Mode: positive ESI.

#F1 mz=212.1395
+++, over 30%: m/z 212.139 [C10H18N3O2+ precursor],115.087 [C5H11N2O+ (C5H7NO lost)],195.113 [C10H15N2O2+ (NH3 lost)]
++, 5 to 30%: m/z 167.118 [C9H15N2O+ (CH3NO lost)],195.076,125.071 [C6H9N2O+ (C4H9NO lost)],194.129 [C10H16N3O+ (H2O lost)],84.081 [C5H10N+],167.081 [C8H11N2O2+ (C2H7N lost)],139.087 [C7H11N2O+ (C3H7NO lost)],153.102 [C8H13N2O+ (C2H5NO lost)],141.102 [C7H13N2O+ (C3H5NO lost)],127.087 [C6H11N2O+ (C4H7NO lost)],109.076 [C6H9N2+],155.082 [C7H11N2O2+ (C3H7N lost)],86.060 [C4H8NO+],152.082 [C7H10N3O+ (C3H8O lost)],153.066 [C7H9N2O2+ (C3H9N lost)],98.060 [C5H8NO+],113.071 [C5H9N2O+ (C5H9NO lost)],110.071 [C5H8N3+]
+, up to 5%: m/z 97.076 [C5H9N2+],180.113 [C9H14N3O+ (CH4O lost)],128.071 [C6H10NO2+ (C4H8N2 lost)],96.081 [C6H10N+],169.097 [C8H13N2O2+ (C2H5N lost)],100.076 [C5H10NO+],82.065 [C5H8N+]
Annotation?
Composition C10H18N3O2+; not identified further. Elutes at 0.4 min.

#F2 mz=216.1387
+++, over 30%: m/z 216.138 [C14H18NO+ precursor]
++, 5 to 30%: m/z 122.060 [C7H8NO+ (C7H10 lost)],91.054 [C7H7+],105.070 [C8H9+],125.084
+, up to 5%: m/z 157.102 [C12H13+ (C2H5NO lost)],160.112 [C11H14N+ (C3H4O lost)],188.144 [C13H18N+ (CO lost)],131.049 [C9H7O+ (C5H11N lost)],174.091 [C11H12NO+ (C3H6 lost)],124.076 [C7H10NO+ (C7H8 lost)],149.108,138.092 [C8H12NO+ (C6H6 lost)],188.089,198.090,143.085 [C11H11+ (C3H7NO lost)],112.076 [C6H10NO+],174.128 [C12H16N+ (C2H2O lost)],171.116 [C13H15+ (CH3NO lost)],110.060 [C6H8NO+],160.075 [C10H10NO+ (C4H8 lost)],117.070 [C9H9+ (C5H9NO lost)],129.070 [C10H9+ (C4H9NO lost)],189.139,134.096 [C9H12N+ (C5H6O lost)],159.069 [C10H9NO+•],188.106,198.128 [C14H16N+ (H2O lost)]
What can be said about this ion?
Likely formula C14H17NO ([M+H]+, ion C14H18NO+). Elutes at 3.6 min.

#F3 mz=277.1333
+++, over 30%: m/z 277.134 [C18H17N2O+ precursor]
++, 5 to 30%: m/z 91.054 [C7H7+],133.065 [C9H9O+]
+, up to 5%: m/z 186.079 [C11H10N2O+•],99.044,118.065 [C8H8N+],81.034 [C5H5O+],135.081 [C9H11O+],249.138 [C17H17N2+ (CO lost)],107.085 [C8H11+],127.039
What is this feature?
Ion formula probably C18H17N2O+. Another ion of the same compound would help confirm this. Elutes at 4.4 min.

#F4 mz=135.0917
+++, over 30%: m/z 135.092 [C8H11N2+ precursor]
+, up to 5%: m/z 107.060 [C6H7N2+ (C2H4 lost)],118.065 [C8H8N+ (NH3 lost)],107.086,80.050 [C5H6N+ (C3H5N lost)],94.065 [C6H8N+ (C2H3N lost)],125.071,108.064,108.081 [C7H10N+ (HCN lost)]
Best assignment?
Composition C8H11N2+; not identified further. Elutes at 0.4 min.

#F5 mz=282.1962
+++, over 30%: m/z 123.092 [C7H11N2+],255.186 [C17H23N2+ (HCN lost)],186.128 [C13H16N+ (C5H8N2 lost)],282.196 [C18H24N3+ precursor]
++, 5 to 30%: m/z 172.112 [C12H14N+],109.076 [C6H9N2+],212.143 [C15H18N+ (C3H6N2 lost)],84.081 [C5H10N+],173.120
What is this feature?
Composition C18H24N3+; not identified further. Elutes at 2.4 min.

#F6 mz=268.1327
+++, over 30%: m/z 136.076 [C8H10NO+]
++, 5 to 30%: m/z 250.178,105.070 [C8H9+],119.049 [C8H7O+],91.054 [C7H7+]
What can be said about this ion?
C17H18NO2+ fits the precursor and fragments; [M+H]+ of C17H17NO2. Structure not assigned. Elutes at 3.7 min.

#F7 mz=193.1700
+++, over 30%: m/z 193.170 [C12H21N2+ precursor],176.144 [C12H18N+ (NH3 lost)]
++, 5 to 30%: m/z 120.081 [C8H10N+ (C4H11N lost)],134.097 [C9H12N+ (C3H9N lost)],150.128 [C10H16N+ (C2H5N lost)],165.139 [C10H17N2+ (C2H4 lost)],151.087,176.109,94.065 [C6H8N+ (C6H13N lost)],148.112 [C10H14N+ (C2H7N lost)]
+, up to 5%: m/z 164.095,137.107 [C8H13N2+ (C4H8 lost)],137.071
Annotation?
Likely formula C12H20N2 ([M+H]+, ion C12H21N2+). Elutes at 2.6 min.

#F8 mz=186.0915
+++, over 30%: m/z 186.091 [C12H12NO+ precursor],118.065 [C8H8N+ (C4H4O lost)]
++, 5 to 30%: m/z 158.097 [C11H12N+ (CO lost)],102.092,168.081 [C12H10N+ (H2O lost)]
+, up to 5%: m/z 84.960,143.073,130.065 [C9H8N+ (C3H4O lost)],144.080 [C10H10N+ (C2H2O lost)]
Annotation?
Composition C12H12NO+; not identified further. Elutes at 3.5 min.
Candidates for C12H11NO [M+H]+, with the chance of each: N-(2-ethynylphenyl)cyclopropanecarboxamide, C#Cc1ccccc1NC(=O)C1CC1, p=16%; N-(2-ethynylphenyl)but-2-enamide, C#Cc1ccccc1NC(=O)C=CC, p=9%; not listed, p=75%

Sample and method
Sample origin: Homo sapiens
Instrument: Q Exactive
Method: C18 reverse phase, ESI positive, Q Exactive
Material: tooth powder
Extract: methanol-water (1:1)
Clinical group: no disease reported
Project: phase2 1000 teeth
Keywords: Teeth, Stains
